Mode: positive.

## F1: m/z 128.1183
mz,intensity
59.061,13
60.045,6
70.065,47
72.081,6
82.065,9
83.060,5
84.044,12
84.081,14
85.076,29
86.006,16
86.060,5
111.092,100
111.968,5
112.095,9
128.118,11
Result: Composition C6H14N3+; not identified further. It comes off at 334 s.
Fragment ions: 59.061 C2H7N2+ (loss of C4H7N) | 70.065 C4H8N+ (loss of C2H6N2) | 72.081 C4H10N+ (loss of C2H4N2) | 82.065 C5H8N+ (loss of CH6N2) | 83.060 C4H7N2+ (loss of C2H7N) | 84.081 C5H10N+ (loss of CH4N2) | 85.076 C4H9N2+ (loss of C2H5N) | 111.092 C6H11N2+ (loss of NH3) | 128.118 C6H14N3+ (precursor)
Ranked candidates for C6H13N3 [M+H]+: 2-(2-methyl-4,5-dihydroimidazol-1-yl)ethanamine, CC1=NCCN1CCN, p=0.10 | none of these, p=0.90

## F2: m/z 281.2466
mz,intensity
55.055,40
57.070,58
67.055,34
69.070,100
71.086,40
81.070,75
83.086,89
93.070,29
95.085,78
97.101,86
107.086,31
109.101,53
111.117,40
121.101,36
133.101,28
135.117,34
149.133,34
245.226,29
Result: Composition C18H33O2+; not identified further. Class: Fatty Acyls. It comes off at 339 s.
Fragment ions: 55.055 C4H7+ | 57.070 C4H9+ | 67.055 C5H7+ | 69.070 C5H9+ | 71.086 C5H11+ | 81.070 C6H9+ | 83.086 C6H11+ | 93.070 C7H9+ | 95.085 C7H11+ | 97.101 C7H13+ | 107.086 C8H11+ | 109.101 C8H13+ | 111.117 C8H15+ | 121.101 C9H13+ | 133.101 C10H13+ | 135.117 C10H15+ | 149.133 C11H17+ | 245.226 C18H29+ (loss of 2 H2O)

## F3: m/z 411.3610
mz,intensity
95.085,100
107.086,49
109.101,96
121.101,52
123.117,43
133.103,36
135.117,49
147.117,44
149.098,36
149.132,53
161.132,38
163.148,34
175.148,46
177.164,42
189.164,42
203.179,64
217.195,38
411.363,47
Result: Composition C29H47O+; not identified further. It comes off at 350 s.
Fragment ions: 95.085 C7H11+ | 107.086 C8H11+ | 109.101 C8H13+ | 121.101 C9H13+ | 123.117 C9H15+ | 135.117 C10H15+ | 147.117 C11H15+ | 149.132 C11H17+ | 161.132 C12H17+ | 163.148 C12H19+ | 175.148 C13H19+ | 177.164 C13H21+ | 189.164 C14H21+ | 203.179 C15H23+ | 217.195 C16H25+ | 411.363 C29H47O+ (precursor)

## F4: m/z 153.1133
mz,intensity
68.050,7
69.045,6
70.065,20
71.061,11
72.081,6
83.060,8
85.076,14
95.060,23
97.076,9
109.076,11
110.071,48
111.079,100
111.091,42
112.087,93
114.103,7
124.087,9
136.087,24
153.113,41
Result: Composition C7H13N4+; not identified further. It comes off at 350 s.
Fragment ions: 68.050 C4H6N+ (loss of C3H7N3) | 69.045 C3H5N2+ (loss of C4H8N2) | 70.065 C4H8N+ (loss of C3H5N3) | 71.061 C3H7N2+ (loss of C4H6N2) | 72.081 C4H10N+ (loss of C3H3N3) | 83.060 C4H7N2+ (loss of C3H6N2) | 85.076 C4H9N2+ (loss of C3H4N2) | 95.060 C5H7N2+ (loss of C2H6N2) | 97.076 C5H9N2+ (loss of C2H4N2) | 109.076 C6H9N2+ (loss of CH4N2) | 110.071 C5H8N3+ (loss of C2H5N) | 111.091 C6H11N2+ (loss of CH2N2) | 112.087 C5H10N3+ (loss of C2H3N) | 114.103 C5H12N3+ (loss of C2HN) | 124.087 C6H10N3+ (loss of CH3N) | 136.087 C7H10N3+ (loss of NH3) | 153.113 C7H13N4+ (precursor)

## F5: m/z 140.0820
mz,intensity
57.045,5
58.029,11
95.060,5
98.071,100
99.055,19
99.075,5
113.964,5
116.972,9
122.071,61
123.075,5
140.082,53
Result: Likely formula C6H9N3O ([M+H]+, ion C6H10N3O+). It comes off at 348 s.
Fragment ions: 57.045 C2H5N2+ (loss of C4H5NO) | 58.029 C2H4NO+ (loss of C4H6N2) | 95.060 C5H7N2+ (loss of CH3NO) | 98.071 C4H8N3+ (loss of C2H2O) | 99.055 C4H7N2O+ (loss of C2H3N) | 122.071 C6H8N3+ (loss of H2O) | 140.082 C6H10N3O+ (precursor)

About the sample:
Species: Mus musculus
Instrument: Q-Exactive
Study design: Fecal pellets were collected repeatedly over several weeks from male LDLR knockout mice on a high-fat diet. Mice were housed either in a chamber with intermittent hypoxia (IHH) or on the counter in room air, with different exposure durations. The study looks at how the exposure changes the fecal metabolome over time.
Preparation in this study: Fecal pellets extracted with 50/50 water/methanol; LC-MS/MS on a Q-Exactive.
Sample metadata: time: collection 1; treatment: room air control; extract: 50/50 water/methanol; material: feces; genotype: LDLR knockout; setting: On counter; latitude and longitude as deposited: 32.84 N, 117.26 W; dose: 4 weeks; medium: high-fat diet; cage: 11
Study: Mouse Fecal Metabolites
